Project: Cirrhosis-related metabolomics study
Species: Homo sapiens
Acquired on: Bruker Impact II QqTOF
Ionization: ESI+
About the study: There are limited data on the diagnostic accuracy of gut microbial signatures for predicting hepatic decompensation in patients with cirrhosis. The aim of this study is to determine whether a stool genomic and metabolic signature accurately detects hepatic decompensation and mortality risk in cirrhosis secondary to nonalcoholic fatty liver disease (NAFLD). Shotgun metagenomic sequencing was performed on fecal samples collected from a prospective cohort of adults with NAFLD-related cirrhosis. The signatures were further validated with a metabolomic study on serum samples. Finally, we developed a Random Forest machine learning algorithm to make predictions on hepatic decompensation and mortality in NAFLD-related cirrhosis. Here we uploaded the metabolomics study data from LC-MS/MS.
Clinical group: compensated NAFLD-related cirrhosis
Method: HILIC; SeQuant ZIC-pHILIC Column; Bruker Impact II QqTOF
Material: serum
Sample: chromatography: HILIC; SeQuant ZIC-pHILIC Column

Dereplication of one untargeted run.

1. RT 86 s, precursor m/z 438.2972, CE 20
71.0856 10 C5H11+
95.0853 14 C7H11+
98.9842 11 H4O4P+
109.1007 8 C8H13+
155.0092 100 C3H8O5P+
265.2517 10 C18H33O+
267.2676 8 C18H35O+
419.2551 18
421.2714 72 C21H42O6P+ (NH3 lost)
422.2768 16
Annotation?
Ion formula C21H45NO6P+; adduct and structure open. Confidence 0.99.
Possible structures for C21H41O6P [M+NH4]+ (probability): CPA(18:0/0:0), CCCCCCCCCCCCCCCCCC(=O)OCC1COP(=O)(O)O1, p=0.45; CCCCCCCC=CCCCCCCCCC1OCC(COP(=O)(O)O)O1, p=0.03; other, p=0.52

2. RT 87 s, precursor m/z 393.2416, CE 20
69.0698 10 C5H9+
71.0856 18 C5H11+
95.0851 11 C7H11+
97.1013 14 C7H13+
98.9842 15 H4O4P+
155.0092 100 C3H8O5P+
239.2379 14 C16H31O+
393.2405 14 precursor
Best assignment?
Ion formula C19H38O6P+; adduct and structure open. Confidence 0.96.
Possible structures for C19H37O6P [M+H]+ (probability): CPA(16:0/0:0), CCCCCCCCCCCCCCCC(=O)OCC1COP(=O)(O)O1, p=0.33; other, p=0.67

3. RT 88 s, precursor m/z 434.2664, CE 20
95.0857 13 C7H11+
98.9846 12 H4O4P+
119.0852 9 C9H11+
155.0092 100 C3H8O5P+
263.2368 17 C18H31O+
265.2520 21 C18H33O+
417.2417 9 C21H38O6P+ (NH3 lost)
419.2567 50
420.2600 12
421.2713 29
Annotation?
Ion formula C21H41NO6P+; adduct and structure open. This ion alone may not settle the call. Confidence 0.94.

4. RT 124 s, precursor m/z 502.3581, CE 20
89.0597 100 C4H9O2+
101.0596 17 C5H9O2+
101.0962 18 C6H13O+
103.0755 56 C5H11O2+
133.0851 48 C6H13O3+
147.1007 38 C7H15O3+
177.1111 13 C8H17O4+
485.3338 40 C23H49O10+ (NH3 lost)
500.3571 14
502.3583 70 precursor
Which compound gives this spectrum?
C23H52NO10+; most likely C23H48O10 as [M+NH4]+. No structure assigned. Class: Organooxygen compounds. Confidence 0.91.
Possible structures for C23H48O10 [M+NH4]+ (probability): CCCCOCCOCCOCCOCCOCCOCCOCCOCCOCCOC, p=0.18; other, p=0.82

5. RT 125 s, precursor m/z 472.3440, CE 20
89.0596 100 C4H9O2+
101.0963 25 C6H13O+
103.0752 83 C5H11O2+
117.0904 19 C6H13O2+
133.0850 48 C6H13O3+
145.1219 17 C8H17O2+
147.0998 31 C7H15O3+
161.1156 17 C8H17O3+
455.3212 48 C22H47O9+ (NH3 lost)
472.3478 76 precursor
Identity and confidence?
C22H50NO9+; most likely C22H46O9 as [M+NH4]+. No structure assigned. Class: Organooxygen compounds. Confidence 0.93.

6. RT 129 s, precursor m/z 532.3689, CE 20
87.0442 14 C4H7O2+
89.0597 100 C4H9O2+
101.0960 13 C6H13O+
103.0755 46 C5H11O2+
133.0850 67 C6H13O3+
147.1004 37 C7H15O3+
177.1105 20 C8H17O4+
515.3433 23 C24H51O11+ (NH3 lost)
530.3837 23
532.3699 100 precursor
Best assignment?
C24H54NO11+; most likely C24H50O11 as [M+NH4]+. No structure assigned. Class: Organooxygen compounds. Confidence 0.93.
Possible structures for C24H50O11 [M+NH4]+ (probability): COCCOCCOCCOCCOCCOCCOCCOCCOCCOCCOC(C)C, p=0.11; other, p=0.89

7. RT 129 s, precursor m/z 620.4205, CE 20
89.0596 100 C4H9O2+
103.0754 48 C5H11O2+
133.0851 76 C6H13O3+
147.1004 46 C7H15O3+
177.1114 29 C8H17O4+
191.1264 20 C9H19O4+
617.4305 17
617.9345 25
618.4390 64
620.4225 69 precursor
Identity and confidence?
C28H62NO13+; most likely C28H58O13 as [M+NH4]+. No structure assigned. Class: Organooxygen compounds. Confidence 0.90.

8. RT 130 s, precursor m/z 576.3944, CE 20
89.0597 100 C4H9O2+
103.0753 52 C5H11O2+
133.0851 79 C6H13O3+
145.1214 15 C8H17O2+
147.1004 38 C7H15O3+
177.1104 24 C8H17O4+
191.1262 20 C9H19O4+
573.9096 16
574.4065 39
576.3947 98 precursor
What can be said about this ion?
C26H58NO12+; most likely C26H54O12 as [M+NH4]+. No structure assigned. Class: Organooxygen compounds. Confidence 0.94.
Possible structures for C26H54O12 [M+NH4]+ (probability): CCCCOCCOCCOCCOCCOCCOCCOCCOCCOCCOCCOCCO, p=0.07; CC(COCCOCCOCCOCCO)OCC(C)OCC(C)OCC(C)OCCOCCOCCO (in silico), p=0.03; other, p=0.90

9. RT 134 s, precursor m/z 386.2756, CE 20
89.0597 100 C4H9O2+
101.0596 10 C5H9O2+
103.0758 42 C5H11O2+
133.0854 56 C6H13O3+
147.1003 37 C7H15O3+
177.1105 13 C8H17O4+
191.1271 12 C9H19O4+
369.2486 85 C17H37O8+ (NH3 lost)
370.2515 15
386.2760 14 precursor
What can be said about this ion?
C17H40NO8+; most likely C17H36O8 as [M+NH4]+. No structure assigned. Class: Organooxygen compounds. Confidence 0.94.

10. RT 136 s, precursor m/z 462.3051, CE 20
89.0594 9 C4H9O2+
125.0955 9 C8H13O+
171.1001 23 C9H15O3+
189.1109 9 C9H17O4+
257.1739 68 C14H25O4+
258.1777 11
427.2698 100 C23H39O7+ (H2O + NH3 lost)
428.2731 28
445.2798 27 C23H41O8+ (NH3 lost)
446.2832 6
What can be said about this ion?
C23H44NO8+; most likely C23H40O8 as [M+NH4]+. No structure assigned. Confidence 0.97.
Possible structures for C23H40O8 [M+NH4]+ (probability): CC(C)(COC(=O)CCCCCCCC(=O)O)COC(=O)CCCCCCCC(=O)O (in silico), p=0.07; O=C(O)CCCCCCCC(=O)OCCCCCOC(=O)CCCCCCCC(=O)O (in silico), p=0.07; other, p=0.86

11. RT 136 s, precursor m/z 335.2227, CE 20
81.0333 50 C5H5O+
93.0700 37 C7H9+
95.0490 40 C6H7O+
95.0856 37 C7H11+
107.0488 59 C7H7O+
121.0640 62 C8H9O+
151.1100 100 C10H15O+
317.2098 53 C20H29O3+ (H2O lost)
319.2263 64
335.2216 75 precursor
Which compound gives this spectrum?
Ion formula C20H31O4+; adduct and structure open. Confidence 0.99.

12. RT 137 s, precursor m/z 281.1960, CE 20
67.0542 42 C5H7+
81.0699 75 C6H9+
89.0596 87 C4H9O2+
95.0856 65 C7H11+
101.0599 46 C5H9O2+
103.0755 56 C5H11O2+
109.1017 25 C8H13+
113.0595 100 C6H9O2+
133.0854 29 C6H13O3+
147.1015 27 C7H15O3+
Best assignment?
Ion formula C13H29O6+; adduct and structure open. This ion alone may not settle the call. Confidence 0.94.

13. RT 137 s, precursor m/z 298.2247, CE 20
87.0445 14 C4H7O2+
89.0596 100 C4H9O2+
91.0546 11 C7H7+
101.0600 16 C5H9O2+
103.0753 88 C5H11O2+
117.0701 10 C9H9+
117.0908 12 C6H13O2+
147.1005 54 C7H15O3+
161.1160 24 C8H17O3+
281.1960 49 C13H29O6+ (NH3 lost)
Annotation?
C13H32NO6+; most likely C13H28O6 as [M+NH4]+. No structure assigned. Class: Organooxygen compounds. Confidence 0.97.
Possible structures for C13H28O6 [M+NH4]+ (probability): OCCCOCCCOCCCOCCOCCO (in silico), p=0.09; OCCCOCC(COCCCO)COCCCO, p=0.03; COCCOCCCOCCOCCOCCOC (in silico), p=0.03; OCCCOCCCOCCOCCOCCCO (in silico), p=0.03; other, p=0.82

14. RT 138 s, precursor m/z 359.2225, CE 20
79.0540 46 C6H7+
81.0696 61 C6H9+
91.0543 49 C7H7+
93.0699 54 C7H9+
109.0648 100 C7H9O+
171.1002 43 C9H15O3+
189.1115 49 C9H17O4+
340.2405 42
341.2116 53 C22H29O3+ (H2O lost)
359.2217 43 precursor
Which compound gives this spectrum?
Ion formula C22H31O4+; adduct and structure open. Confidence 0.99.
Possible structures for C22H30O4 [M+H]+ (probability): 13-epi-13-J4-NeuroP, CCC1C(=O)C=CC1C=CC(O)CC=CCC=CCC=CCCC(=O)O, p=0.06; Canrenoic acid, CC12CCC(=O)C=C1C=CC1C2CCC2(C)C1CCC2(O)CCC(=O)O, p=0.03; 13-epi-13-A4-NeuroP, CCC1C=CC(=O)C1C=CC(O)CC=CCC=CCC=CCCC(=O)O, p=0.03; other, p=0.88

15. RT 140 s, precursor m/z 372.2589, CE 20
87.0431 6 C4H7O2+
89.0597 100 C4H9O2+
103.0754 22 C5H11O2+
133.0852 58 C6H13O3+
147.1008 10 C7H15O3+
177.1117 11 C8H17O4+
191.1259 7 C9H19O4+
355.2332 77 C16H35O8+ (NH3 lost)
356.2358 15
372.2589 9 precursor
Annotation?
C16H38NO8+; most likely C16H34O8 as [M+NH4]+. No structure assigned. Class: Organooxygen compounds. Confidence 0.98.
Possible structures for C16H34O8 [M+NH4]+ (probability): COCCOCCOCCOCCOCCOCCOCCOC, p=0.30; CCOCCOCCOCCOCCOCCOCCOCCO, p=0.04; COCCCOCCOCCOCCOCCOCCOCCO (in silico), p=0.03; other, p=0.63

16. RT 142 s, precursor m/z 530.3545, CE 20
89.0599 100 C4H9O2+
103.0389 48 C4H7O3+
103.0755 65 C5H11O2+
117.0545 73 C5H9O3+
133.0851 64 C6H13O3+
147.1004 36 C7H15O3+
177.1109 18 C8H17O4+
513.3303 23 C24H49O11+ (NH3 lost)
515.3420 21
530.3538 91 precursor
Best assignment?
C24H52NO11+; most likely C24H48O11 as [M+NH4]+. No structure assigned. Confidence 0.98.
Possible structures for C24H48O11 [M+NH4]+ (probability): CCCCOCCOCCOCCOCCOCCOCCOCCOCCOCCC(=O)OC, p=0.16; COCCOCCOCCOCCOCCOCCOCCOCCOCCC(=O)OC(C)(C)C, p=0.07; other, p=0.77

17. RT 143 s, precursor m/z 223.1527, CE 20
81.0705 23 C6H9+
87.0443 27 C4H7O2+
89.0597 100 C4H9O2+
93.0694 37 C7H9+
101.0600 45 C5H9O2+
103.0757 43 C5H11O2+
Identity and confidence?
C10H23O5+; most likely C10H22O5 as [M+H]+. No structure assigned. Confidence 0.98.
Possible structures for C10H22O5 [M+H]+ (probability): Tetraglyme, COCCOCCOCCOCCOC, p=0.30; 1,2,3,4,5-pentamethoxypentane, COCC(OC)C(OC)C(COC)OC, p=0.04; other, p=0.66

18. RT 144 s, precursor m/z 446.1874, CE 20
89.0595 63
100.1120 44 C6H14N+
133.0852 37
167.0145 30
257.1743 47
321.1014 100
347.0813 30 C15H15N4O4S+ (C6H13N lost)
413.2537 88
427.2884 47
444.3143 29
What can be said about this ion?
C21H28N5O4S+; most likely C21H27N5O4S as [M+H]+. No structure assigned. Confidence 0.92.
Possible structures for C21H27N5O4S [M+H]+ (probability): Cc1cncc(C(=O)NCCc2ccc(S(=O)(=O)NC(=O)NC3CCCCC3)cc2)n1, p=0.15; other, p=0.85

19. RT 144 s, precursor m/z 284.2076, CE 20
89.0595 100 C4H9O2+
90.0637 5
103.0755 34 C5H11O2+
133.0850 55 C6H13O3+
147.0999 21 C7H15O3+
191.1260 11 C9H19O4+ (C3H11NO2 lost)
201.0535 7
209.1365 6 C9H21O5+ (C3H9NO lost)
267.1783 42 C12H27O6+ (NH3 lost)
282.2793 4
Identity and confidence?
C12H30NO6+; most likely C12H26O6 as [M+NH4]+. No structure assigned. Class: Organooxygen compounds. Confidence 0.97.
Possible structures for C12H26O6 [M+NH4]+ (probability): CC(CO)OCC(C)OCCOCCOCCO (in silico), p=0.05; CC(O)COC(C)COCCOCCOCCO (in silico), p=0.05; COCCOCCOCCOCCOC(C)CO, p=0.03; other, p=0.87

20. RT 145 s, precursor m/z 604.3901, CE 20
89.0596 100 C4H9O2+
103.0389 66 C4H7O3+
103.0752 42 C5H11O2+
117.0541 47 C5H9O3+
133.0849 72 C6H13O3+
147.1001 42 C7H15O3+
177.1112 20 C8H17O4+
191.1271 17 C9H19O4+
602.4244 30
604.3925 98 precursor
What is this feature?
C27H58NO13+; most likely C27H54O13 as [M+NH4]+. No structure assigned. Confidence 0.93.
Possible structures for C27H54O13 [M+NH4]+ (probability): COCCOCCOCCOCCOCCOCCOCCOCCOCCOCCOCC(=O)OC(C)(C)C, p=0.10; other, p=0.90

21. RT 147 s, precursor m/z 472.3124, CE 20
87.0444 17 C4H7O2+
89.0597 94 C4H9O2+
103.0389 83 C4H7O3+
103.0752 48 C5H11O2+
117.0546 100 C5H9O3+
133.0853 51 C6H13O3+
147.1004 31 C7H15O3+
455.2865 59 C21H43O10+ (NH3 lost)
457.3023 36
472.3128 70 precursor
What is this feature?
C21H46NO10+; most likely C21H42O10 as [M+NH4]+. No structure assigned. Class: Carboxylic acids and derivatives. Confidence 0.98.
Possible structures for C21H42O10 [M+NH4]+ (probability): CCCCOCCOCCOCCOCCOCCOCCOCCOCC(=O)OC, p=0.47; CC(C)(C)OC(=O)CCOCCOCCOCCOCCOCCOCCOCCO, p=0.04; other, p=0.49

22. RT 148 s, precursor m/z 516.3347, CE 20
89.0596 64 C4H9O2+
103.0392 79 C4H7O3+
103.0753 37 C5H11O2+
117.0542 77 C5H9O3+
133.0852 40 C6H13O3+
147.1011 19 C7H15O3+
464.2847 25 C22H42NO9+ (CH8O2 lost)
499.3112 33 C23H47O11+ (NH3 lost)
500.3084 14 C22H46NO11+ (CH4 lost)
516.3377 100 precursor
Identity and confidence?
Ion formula C23H50NO11+; adduct and structure open. Confidence 0.99.

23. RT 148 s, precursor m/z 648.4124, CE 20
89.0596 79 C4H9O2+
103.0389 44 C4H7O3+
103.0754 41 C5H11O2+
117.0544 25 C5H9O3+
133.0847 58 C6H13O3+
147.1008 43 C7H15O3+
177.1108 21 C8H17O4+
191.1267 21 C9H19O4+
646.4490 28
648.4164 100 precursor
Best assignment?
C29H62NO14+; most likely C29H58O14 as [M+NH4]+. No structure assigned. Class: Carboxylic acids and derivatives. Confidence 0.95.
Possible structures for C29H58O14 [M+NH4]+ (probability): COCCOCCOCCOCCOCCOCCOCCOCCOCCOCCOCCOCC(=O)OC(C)(C)C, p=0.34; COC(=O)CCOCCOCCOCCOCCOCCOCCOCCOCCOCCOCCOCCOC(C)C, p=0.10; other, p=0.56

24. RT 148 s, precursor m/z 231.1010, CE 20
69.0696 25 C5H9+
101.0597 25 C5H9O2+
106.0865 23
111.0438 28 C6H7O2+
129.0538 29 C6H9O3+
136.0756 22
151.0975 34
170.0713 21
185.0951 100 C13H13O+ (CH2O2 lost)
186.0991 15
What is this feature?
C14H15O3+; most likely C14H14O3 as [M+H]+. No structure assigned. Class: Naphthalenes. Confidence 0.96.

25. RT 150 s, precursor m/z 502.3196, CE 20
87.0436 13 C4H7O2+
89.0598 64 C4H9O2+
103.0392 100 C4H7O3+
103.0755 36 C5H11O2+
117.0544 72 C5H9O3+
133.0854 47 C6H13O3+
147.1010 24 C7H15O3+
485.2975 39 C22H45O11+ (NH3 lost)
486.2982 15
502.3230 90 precursor
Best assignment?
C22H48NO11+; most likely C22H44O11 as [M+NH4]+. No structure assigned. Class: Carboxylic acids and derivatives. Confidence 0.99.
Possible structures for C22H44O11 [M+NH4]+ (probability): COC(=O)COCCOCCOCCOCCOCCOCCOCCOCCOC(C)C, p=0.27; CC(C)(C)OC(=O)COCCOCCOCCOCCOCCOCCOCCOCCO, p=0.11; COCCOCCOCCOCCOCCOCCOCCOCCOCC(=O)OC(C)C (in silico), p=0.06; other, p=0.56

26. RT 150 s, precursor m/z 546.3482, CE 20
89.0598 53 C4H9O2+
103.0392 77 C4H7O3+
103.0751 28 C5H11O2+
117.0547 40 C5H9O3+
133.0848 42 C6H13O3+
147.1006 24 C7H15O3+
529.2068 26
529.3235 20 C24H49O12+ (NH3 lost)
530.1946 36
546.3488 100 precursor
Which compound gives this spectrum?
C24H52NO12+; most likely C24H48O12 as [M+NH4]+. No structure assigned. Class: Carboxylic acids and derivatives. Confidence 0.99.
Possible structures for C24H48O12 [M+NH4]+ (probability): COC(=O)COCCOCCOCCOCCOCCOCCOCCOCCOCCOC(C)C, p=0.14; CC(C)(C)OC(=O)COCCOCCOCCOCCOCCOCCOCCOCCOCCO, p=0.08; COCCOCCOCCOCCOCCOCCOCCOCCOCCOCC(=O)OC(C)C (in silico), p=0.04; other, p=0.74

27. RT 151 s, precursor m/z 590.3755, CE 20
89.0596 61 C4H9O2+
103.0391 66 C4H7O3+
103.0752 22 C5H11O2+
117.0542 39 C5H9O3+
133.0851 54 C6H13O3+
147.1015 23 C7H15O3+
177.1113 16 C8H17O4+
573.3478 11 C26H53O13+ (NH3 lost)
588.4045 16
590.3750 100 precursor
Best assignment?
C26H56NO13+; most likely C26H52O13 as [M+NH4]+. No structure assigned. Class: Carboxylic acids and derivatives. Confidence 0.96.
Possible structures for C26H52O13 [M+NH4]+ (probability): COC(=O)COCCOCCOCCOCCOCCOCCOCCOCCOCCOCCOC(C)C, p=0.07; CC(C)(C)OC(=O)COCCOCCOCCOCCOCCOCCOCCOCCOCCOCCO, p=0.05; other, p=0.88

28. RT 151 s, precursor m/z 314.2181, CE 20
87.0438 12 C4H7O2+
89.0597 100 C4H9O2+
91.0533 11 C7H7+
95.0857 9 C7H11+
103.0752 14 C5H11O2+
133.0849 76 C6H13O3+
177.1105 11
269.1279 23
297.1904 68 C13H29O7+ (NH3 lost)
298.1921 9
What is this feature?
C13H32NO7+; most likely C13H28O7 as [M+NH4]+. No structure assigned. Class: Organooxygen compounds. Confidence 0.98.
Possible structures for C13H28O7 [M+NH4]+ (probability): OCCCOCCOCCOCCOCCOCCO, p=0.30; hexaethylene glycol monomethyl ether, COCCOCCOCCOCCOCCOCCO, p=0.30; CC(O)COCCOCCOCCOCCOCCO, p=0.06; other, p=0.34

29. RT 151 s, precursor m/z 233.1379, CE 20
69.0702 17 C5H9+
83.0496 20 C5H7O+
88.0759 25
101.0597 78 C5H9O2+
106.0862 43
111.0439 68 C6H7O2+
129.0541 100 C6H9O3+
147.0653 15 C6H11O4+ (C5H10O lost)
185.0948 60
186.0988 14
What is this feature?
C11H21O5+; most likely C11H20O5 as [M+H]+. No structure assigned. Confidence 0.91.
Possible structures for C11H20O5 [M+H]+ (probability): neopentyl glycol adipate, CC(C)(CO)COC(=O)CCCCC(=O)O, p=0.28; 6-(5-hydroxypentoxy)-6-oxohexanoic acid, O=C(O)CCCCC(=O)OCCCCCO, p=0.03; other, p=0.69

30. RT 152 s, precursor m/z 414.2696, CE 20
89.0597 52 C4H9O2+
103.0391 89 C4H7O3+
103.0754 24 C5H11O2+
117.0544 100 C5H9O3+
133.0850 24 C6H13O3+
147.1012 15 C7H15O3+
397.2437 69 C18H37O9+ (NH3 lost)
398.2475 14
399.2599 23
414.2705 18 precursor
Identity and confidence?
C18H40NO9+; most likely C18H36O9 as [M+NH4]+. No structure assigned. Class: Carboxylic acids and derivatives. Confidence 0.99.
Possible structures for C18H36O9 [M+NH4]+ (probability): COC(=O)COCCOCCOCCOCCOCCOCCOC(C)C, p=0.38; CC(C)(C)OC(=O)COCCOCCOCCOCCOCCOCCO, p=0.06; other, p=0.56

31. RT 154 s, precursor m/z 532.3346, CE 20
89.0597 86 C4H9O2+
103.0391 100 C4H7O3+
103.0751 32 C5H11O2+
117.0546 46 C5H9O3+
133.0853 77 C6H13O3+
147.1007 18 C7H15O3+
177.1109 23 C8H17O4+
515.3040 35 C23H47O12+ (NH3 lost)
530.3533 30
532.3339 99 precursor
What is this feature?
C23H50NO12+; most likely C23H46O12 as [M+NH4]+. No structure assigned. Class: Carboxylic acids and derivatives. Confidence 0.96.

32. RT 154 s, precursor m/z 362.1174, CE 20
120.0803 13 C8H10N+
149.0699 29 C8H9N2O+ (*c1nc2ccc(OC)cc2[nH]1)
150.0903 45 C9H12NO+ (*Cc1ncc(C)c(OC)c1C)
151.0975 17
166.0853 8 C9H12NO2+
168.1006 28 C9H14NO2+
195.0215 11
215.1273 10
298.1549 15 C17H20N3O2+ (O2S lost)
362.1172 100 precursor
What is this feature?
Omeprazole sulfone, COc1ccc2nc(S(=O)(=O)Cc3ncc(C)c(OC)c3C)[nH]c2c1; C17H19N3O4S, [M+H]+. No standard was run. Class: Benzimidazoles. Confidence 0.93.
Possible structures for C17H19N3O4S [M+H]+ (probability): Omeprazole sulfone, COc1ccc2nc(S(=O)(=O)Cc3ncc(C)c(OC)c3C)[nH]c2c1, p=0.93; other, p=0.07

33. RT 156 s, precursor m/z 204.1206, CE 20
79.0543 25 C6H7+
81.0696 47 C6H9+
95.0853 75 C7H11+
105.0695 22 C8H9+ (CH9NO4 lost)
123.0800 100 C8H11O+ (CH7NO3 lost)
124.0833 11
141.0895 31 C8H13O2+ (CH5NO2 lost)
151.0750 19 C9H11O2+ (2 H2O + NH3 lost)
169.0846 40 C9H13O3+ (H2O + NH3 lost)
187.0960 34 C9H15O4+ (NH3 lost)
Annotation?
C9H18NO4+; most likely C9H14O4 as [M+NH4]+. No structure assigned. Confidence 0.95.

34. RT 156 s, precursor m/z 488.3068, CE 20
89.0596 52 C4H9O2+
103.0393 100 C4H7O3+
103.0755 25 C5H11O2+
117.0542 41 C5H9O3+
133.0852 39 C6H13O3+
147.0641 14 C6H11O4+
147.1004 16 C7H15O3+
177.1111 11 C8H17O4+
471.2825 42 C21H43O11+ (NH3 lost)
488.3076 77 precursor
Identity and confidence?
C21H46NO11+; most likely C21H42O11 as [M+NH4]+. No structure assigned. Class: Carboxylic acids and derivatives. Confidence 0.97.
Possible structures for C21H42O11 [M+NH4]+ (probability): CCOC(=O)COCCOCCOCCOCCOCCOCCOCCOCCOC, p=0.10; CCOCCOCCOCCOCCOCCOCCOCCOCCOCC(=O)OC, p=0.05; CC(C)(C)OC(=O)COCCOCCOCCOCCOCCOCCOCCOCO (in silico), p=0.04; other, p=0.81

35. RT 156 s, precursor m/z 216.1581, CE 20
69.0694 32 C5H9+
72.0444 100 C3H6NO+
83.0856 19 C6H11+
93.0702 15 C7H9+
95.0859 17 C7H11+
101.0594 16 C5H9O2+
107.0859 20 C8H11+
109.1007 16 C8H13+
170.1523 25 C10H20NO+ (CH2O2 lost)
198.1477 82 C11H20NO2+ (H2O lost)
What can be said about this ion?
C11H22NO3+; most likely C11H21NO3 as [M+H]+. No structure assigned. Class: Fatty Acyls. Confidence 0.90.
Possible structures for C11H21NO3 [M+H]+ (probability): CN(C)C(=O)CCCCCCCC(=O)O (in silico), p=0.22; other, p=0.78

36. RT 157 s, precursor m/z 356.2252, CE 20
89.0597 69 C4H9O2+
103.0389 100 C4H7O3+
103.0749 29 C5H11O2+
117.0542 77 C5H9O3+
133.0852 25 C6H13O3+
147.1002 12 C7H15O3+
161.0797 13 C7H13O4+
177.1105 14 C8H17O4+
339.2018 58 C15H31O8+ (NH3 lost)
341.2161 37
Annotation?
C15H34NO8+; most likely C15H30O8 as [M+NH4]+. No structure assigned. Class: Carboxylic acids and derivatives. Confidence 0.99.

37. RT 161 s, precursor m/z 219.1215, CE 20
69.0697 83 C5H9+
87.0442 100 C4H7O2+
87.0803 54 C5H11O+
115.0391 77 C5H7O3+
125.0593 49 C7H9O2+ (C3H10O3 lost)
137.0945 48 C9H13O+ (CH6O4 lost)
143.0696 51 C7H11O3+ (C3H8O2 lost)
Which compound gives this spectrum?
C10H19O5+; most likely C10H18O5 as [M+H]+. No structure assigned. Confidence 0.95.
Possible structures for C10H18O5 [M+H]+ (probability): neopentyl glycol glutarate, CC(C)(CO)COC(=O)CCCC(=O)O, p=0.19; 5-(5-hydroxypentoxy)-5-oxopentanoic acid, O=C(O)CCCC(=O)OCCCCCO, p=0.06; other, p=0.75

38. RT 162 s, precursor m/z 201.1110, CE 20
69.0699 25 C5H9+
79.0538 42 C6H7+
81.0697 45 C6H9+
95.0856 100 C7H11+
107.0854 22 C8H11+ (C2H6O4 lost)
123.0798 89 C8H11O+ (C2H6O3 lost)
141.0898 22 C8H13O2+ (C2H4O2 lost)
187.0959 29 C9H15O4+ (CH2 lost)
Annotation?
C10H17O4+; most likely C10H16O4 as [M+H]+. No structure assigned. Confidence 0.90.
